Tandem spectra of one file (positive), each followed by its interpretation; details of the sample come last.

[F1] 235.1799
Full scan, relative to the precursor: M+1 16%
86.097:100 <C5H12N+ (C9H11NO lost)>;
104.071:7;
171.102:4;
235.179:19 <precursor>
Call: C14H23N2O+; most likely C14H22N2O as [M+H]+. No structure assigned. Observed at 392 s. Energy setting: 30.

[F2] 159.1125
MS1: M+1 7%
72.045:100 <C3H6NO+ (C4H9NO lost)>;
114.055:48 <C5H8NO2+ (C2H7N lost)>;
159.114:26 <precursor>
Call: Composition C7H15N2O2+; not identified further. Observed at 364 s. Energy setting: 30.

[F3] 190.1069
57.071:33 <C4H9+ (C4H7NO4 lost)>;
59.050:44 <C3H7O+ (C5H9NO3 lost)>;
90.018:31;
93.037:35;
113.060:27 <C6H9O2+ (C2H7NO2 lost)>;
127.076:100 <C7H11O2+ (CH5NO2 lost)>;
128.951:39;
155.071:85 <C8H11O3+ (H2O + NH3 lost)>;
162.054:51;
173.081:66 <C8H13O4+ (NH3 lost)>
Call: Composition C8H16NO4+; not identified further. Observed at 372 s. Energy setting: 30.

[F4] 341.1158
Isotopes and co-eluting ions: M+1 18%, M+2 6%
120.081:4 <C8H10N+>;
146.097:51 <C10H12N+ (C5H9NO5S lost)>;
192.102:100 <C11H14NO2+ (C4H7NO3S lost)>;
193.106:5;
224.075:7 <C11H14NO2S+ (C4H7NO3 lost)>;
277.103:6;
295.112:48 <C14H19N2O3S+ (CH2O2 lost)>
Call: C15H21N2O5S+; most likely C15H20N2O5S as [M+H]+. No structure assigned. Observed at 390 s. Energy setting: 30.
Chance of each structure for C15H20N2O5S [M+H]+: CC(NC(Cc1ccccc1)C(=O)O)C(=O)NC(CS)C(=O)O (in silico) (0.15); CC(NC(Cc1ccccc1)C(=O)NC(CS)C(=O)O)C(=O)O (in silico) (0.04); not listed (0.81)

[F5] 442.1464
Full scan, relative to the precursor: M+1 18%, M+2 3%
295.093:100 <C13H15N2O6+ (C6H5N5 lost)>;
296.096:10;
313.104:8
Call: folic acid, C19H19N7O6, [M+H]+, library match (level 2). SMILES Nc1nc(=O)c2nc(CNc3ccc(C(=O)NC(CCC(=O)O)C(=O)O)cc3)cnc2[nH]1. Observed at 377 s. Energy setting: 30.

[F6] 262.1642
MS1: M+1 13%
97.065:31 <C6H9O+ (C6H15NO4 lost)>;
101.060:33 <C5H9O2+ (C7H15NO3 lost)>;
109.066:36 <C7H9O+ (C5H15NO4 lost)>;
123.080:42 <C8H11O+ (C4H13NO4 lost)>;
153.056:30;
167.070:43;
169.087:100 <C9H13O3+ (C3H11NO2 lost)>;
185.081:70 <C9H13O4+ (C3H11NO lost)>;
199.095:30;
209.080:41
Call: Composition C12H24NO5+; not identified further. Observed at 396 s. Energy setting: 30.

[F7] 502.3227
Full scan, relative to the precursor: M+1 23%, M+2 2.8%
84.082:7 <C5H10N+>;
86.097:14 <C5H12N+>;
129.102:100 <C6H13N2O+>;
148.059:5;
197.164:6;
242.187:24 <C12H24N3O2+>;
261.144:14 <C11H21N2O5+>;
270.182:13 <C13H24N3O3+>;
355.268:12;
389.242:9
Call: C23H44N5O7+; most likely C23H43N5O7 as [M+H]+. No structure assigned. Observed at 392 s. Energy setting: 30.

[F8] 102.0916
56.050:10 <C3H6N+ (C2H6O lost)>;
57.071:11 <C4H9+ (CH3NO lost)>;
58.066:39 <C3H8N+ (C2H4O lost)>;
60.046:12 <C2H6NO+ (C3H6 lost)>;
72.082:16 <C4H10N+ (CH2O lost)>;
74.097:100 <C4H12N+ (CO lost)>;
75.056:9;
84.045:6;
85.029:31;
87.069:9
Call: Composition C5H12NO+; not identified further. Observed at 367 s. Energy setting: 30.

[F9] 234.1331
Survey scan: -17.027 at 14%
86.097:100 <C5H12N+ (C5H8O5 lost)>;
104.071:43 <C4H10NO2+ (C6H10O3 lost)>;
111.081:9 <C7H11O+ (C3H9NO4 lost)>;
125.097:8 <C8H13O+ (C2H7NO4 lost)>;
153.092:10 <C9H13O2+ (CH7NO3 lost)>;
171.102:21 <C9H15O3+ (CH5NO2 lost)>;
181.087:7 <C10H13O3+ (2 H2O + NH3 lost)>;
199.098:16;
202.108:4 <C9H16NO4+ (CH4O lost)>;
216.124:6 <C10H18NO4+ (H2O lost)>
Call: C10H20NO5+; most likely C10H19NO5 as [M+H]+. No structure assigned. Observed at 391 s. Energy setting: 30.
Chance of each structure for C10H19NO5 [M+H]+: Methyl pantothenate, COC(=O)CCNC(=O)C(O)C(C)(C)CO (0.49); 4-aminobutanoyl (2R)-2,4-dihydroxy-3,3-dimethylbutanoate, CC(C)(CO)C(O)C(=O)OC(=O)CCCN (0.06); not listed (0.45)

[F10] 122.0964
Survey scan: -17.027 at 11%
79.055:2 <C6H7+ (C2H5N lost)>;
80.050:6 <C5H6N+ (C3H6 lost)>;
85.094:1;
90.904:3;
94.066:2 <C6H8N+ (C2H4 lost)>;
95.050:3;
96.045:2;
107.074:1 <C7H9N+•>;
122.097:100 <precursor>
Call: Composition C8H12N+; not identified further. Observed at 388 s. Energy setting: 30.
Chance of each structure for C8H11N [M+H]+: 2,4,6-Trimethylpyridine, Cc1cc(C)nc(C)c1 (0.43); not listed (0.57)

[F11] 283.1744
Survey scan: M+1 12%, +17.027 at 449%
89.060:100 <C4H9O2+ (*CCOCCO)>;
133.086:34 <C6H13O3+ (*CCOCCOCCO)>
Call: Level 2: Hexaethylene glycol | C12H26O7 | [M+H]+ | OCCOCCOCCOCCOCCOCCO. Observed at 374 s. Energy setting: 30.

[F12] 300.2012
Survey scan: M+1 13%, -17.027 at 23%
89.060:100 <C4H9O2+ (*CCOCCO)>;
133.086:64 <C6H13O3+ (*CCOCCOCCO)>;
177.113:15;
283.177:15 <C12H27O7+ (NH3 lost)>
Call: Best structure, with high confidence: Hexaethylene glycol, OCCOCCOCCOCCOCCOCCO (C12H26O7, [M+NH4]+). Class: Organooxygen compounds. Observed at 381 s. Energy setting: 30.
Chance of each structure for C12H26O7 [M+NH4]+: Hexaethylene glycol, OCCOCCOCCOCCOCCOCCO (0.94); not listed (0.06)

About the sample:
Sample origin: Homo sapiens
Acquired on: Agilent 6545 QTOF
Sample: extract: 80% methanol; genotype: KDM2B knockdown (shKDM2B); material: breast cancer cells; strain: MDA-MB-231; chromatography: Reversed phase; Agilent InfityLab Poroshell 120 SB-C18 (100 x 2.1mm, 2.7um)
Dataset: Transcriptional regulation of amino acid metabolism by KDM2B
